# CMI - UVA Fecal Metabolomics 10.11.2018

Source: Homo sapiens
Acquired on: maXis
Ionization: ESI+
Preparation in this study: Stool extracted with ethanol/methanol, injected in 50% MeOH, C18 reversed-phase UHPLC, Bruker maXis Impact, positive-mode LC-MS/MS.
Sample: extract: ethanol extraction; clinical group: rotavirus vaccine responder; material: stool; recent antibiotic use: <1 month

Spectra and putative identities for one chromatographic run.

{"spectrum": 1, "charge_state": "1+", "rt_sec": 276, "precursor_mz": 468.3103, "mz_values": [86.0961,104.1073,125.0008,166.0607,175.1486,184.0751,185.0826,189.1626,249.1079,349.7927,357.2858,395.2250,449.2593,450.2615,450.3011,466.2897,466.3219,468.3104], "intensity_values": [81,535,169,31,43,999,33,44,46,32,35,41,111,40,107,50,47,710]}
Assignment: LPC 14:0, C22H46NO7P, [M+H]+; lysophosphatidylcholine by its class-specific fragments.
Peaks: 468.3104: precursor; 450.3011: C22H45NO6P+ (loss of H2O); 184.0751: C5H15NO4P+; 175.1486: C13H19+; 125.0008: C2H6O4P+; 104.1073: C5H14NO+; 86.0961: C5H12N+

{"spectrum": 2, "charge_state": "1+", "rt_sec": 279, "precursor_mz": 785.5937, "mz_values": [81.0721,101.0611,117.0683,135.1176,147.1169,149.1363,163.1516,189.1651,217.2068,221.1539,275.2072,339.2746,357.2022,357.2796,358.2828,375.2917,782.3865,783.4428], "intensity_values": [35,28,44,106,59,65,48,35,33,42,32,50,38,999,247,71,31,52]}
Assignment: Ion formula C48H81O8+; adduct and structure open.
Peaks: 375.2917: C24H39O3+; 357.2796: C24H37O2+; 221.1539: C14H21O2+; 147.1169: C11H15+; 135.1176: C10H15+

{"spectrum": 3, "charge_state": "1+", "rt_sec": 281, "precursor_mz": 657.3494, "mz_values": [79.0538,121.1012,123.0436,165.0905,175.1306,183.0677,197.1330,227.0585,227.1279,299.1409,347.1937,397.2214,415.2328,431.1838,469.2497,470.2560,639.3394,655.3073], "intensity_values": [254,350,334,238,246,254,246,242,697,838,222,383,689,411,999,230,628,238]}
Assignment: C36H43F2N8O2+ fits the precursor and fragments; [M+H]+ of C36H42F2N8O2. Structure not assigned.
Peaks: 639.3394: C36H41F2N8O+ (loss of H2O); 397.2214: C23H27F2N4+; 299.1409: C10H16FN8O2+; 227.1279: C8H15N6O2+; 227.0585: C11H7N4O2+; 121.1012: C9H13+; 79.0538: C6H7+

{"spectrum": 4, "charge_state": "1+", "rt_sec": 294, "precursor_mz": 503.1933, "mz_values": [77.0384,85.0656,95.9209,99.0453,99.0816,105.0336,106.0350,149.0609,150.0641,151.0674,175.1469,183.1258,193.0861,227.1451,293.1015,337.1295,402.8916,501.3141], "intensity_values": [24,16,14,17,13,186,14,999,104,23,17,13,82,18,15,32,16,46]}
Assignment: Ion C26H31O10+, likely [M+H]+ of C26H30O10; structure open.
Chance of each structure for C26H30O10 [M+H]+: O=C(CCC(=O)OCCOCCOC(=O)c1ccccc1)OCCOCCOC(=O)c1ccccc1 (in silico), p=0.22; something else, p=0.78
Peaks: 193.0861: C11H13O3+; 149.0609: C9H9O2+; 105.0336: C7H5O+

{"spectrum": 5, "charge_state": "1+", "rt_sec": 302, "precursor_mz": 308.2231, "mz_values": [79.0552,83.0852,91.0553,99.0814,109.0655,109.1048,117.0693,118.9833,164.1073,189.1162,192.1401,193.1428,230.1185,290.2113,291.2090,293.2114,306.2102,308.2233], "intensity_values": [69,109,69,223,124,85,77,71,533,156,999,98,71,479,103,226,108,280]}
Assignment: Ion C18H30NO3+, likely [M+H]+ of C18H29NO3; structure open.
Chance of each structure for C18H29NO3 [M+H]+: Betaxolol, CC(C)NCC(O)COc1ccc(CCOCC2CC2)cc1, p=0.20; 1-hydroxy-12-(5-hydroxy-6-methylpyridin-2-yl)dodecan-6-one, Cc1nc(CCCCCCC(=O)CCCCCO)ccc1O, p=0.04; 12-(4-hydroxyanilino)dodecanoic acid, O=C(O)CCCCCCCCCCCNc1ccc(O)cc1, p=0.03; something else, p=0.73
Peaks: 308.2233: precursor; 290.2113: C18H28NO2+ (loss of H2O); 192.1401: C12H18NO+; 189.1162: C12H15NO+•; 164.1073: C10H14NO+; 109.0655: C7H9O+; 99.0814: C6H11O+; 91.0553: C7H7+; 83.0852: C6H11+; 79.0552: C6H7+

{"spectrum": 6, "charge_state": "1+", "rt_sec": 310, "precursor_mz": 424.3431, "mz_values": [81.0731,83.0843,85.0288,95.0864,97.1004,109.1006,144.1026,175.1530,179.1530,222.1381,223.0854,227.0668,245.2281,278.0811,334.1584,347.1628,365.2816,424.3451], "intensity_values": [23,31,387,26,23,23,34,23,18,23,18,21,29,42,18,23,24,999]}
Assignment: Ion formula C25H46NO4+; adduct and structure open. Class: Fatty Acyls.
Peaks: 424.3451: precursor; 245.2281: C18H29+; 144.1026: C7H14NO2+; 95.0864: C7H11+; 85.0288: C4H5O2+

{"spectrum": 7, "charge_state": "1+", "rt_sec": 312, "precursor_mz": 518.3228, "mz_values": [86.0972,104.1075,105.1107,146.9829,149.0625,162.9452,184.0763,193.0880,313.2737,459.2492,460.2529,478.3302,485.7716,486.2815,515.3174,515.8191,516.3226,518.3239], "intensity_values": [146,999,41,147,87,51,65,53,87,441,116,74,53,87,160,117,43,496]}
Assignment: [M+Na]+ of C24H50NO7P. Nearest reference: LPC 16:0; the fit is partial. Compound class: lysophosphatidylcholine.
Peaks: 518.3239: precursor; 459.2492: C21H41NaO7P+ (loss of C3H9N); 313.2737: C19H37O3+; 146.9829: C2H5NaO4P+; 104.1075: C5H14NO+; 86.0972: C5H12N+

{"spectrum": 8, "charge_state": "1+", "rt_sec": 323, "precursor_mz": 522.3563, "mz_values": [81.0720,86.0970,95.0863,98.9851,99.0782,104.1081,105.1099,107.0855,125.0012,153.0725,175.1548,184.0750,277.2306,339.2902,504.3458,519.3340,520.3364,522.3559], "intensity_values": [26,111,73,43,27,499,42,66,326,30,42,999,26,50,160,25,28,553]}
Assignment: lysophosphatidylcholine; LPC 18:1; C26H52NO7P; [M+H]+.
Peaks: 522.3559: precursor; 504.3458: C26H51NO6P+ (loss of H2O); 339.2902: C21H39O3+; 184.0750: C5H15NO4P+; 125.0012: C2H6O4P+; 107.0855: C8H11+; 104.1081: C5H14NO+; 98.9851: H4O4P+; 95.0863: C7H11+; 86.0970: C5H12N+
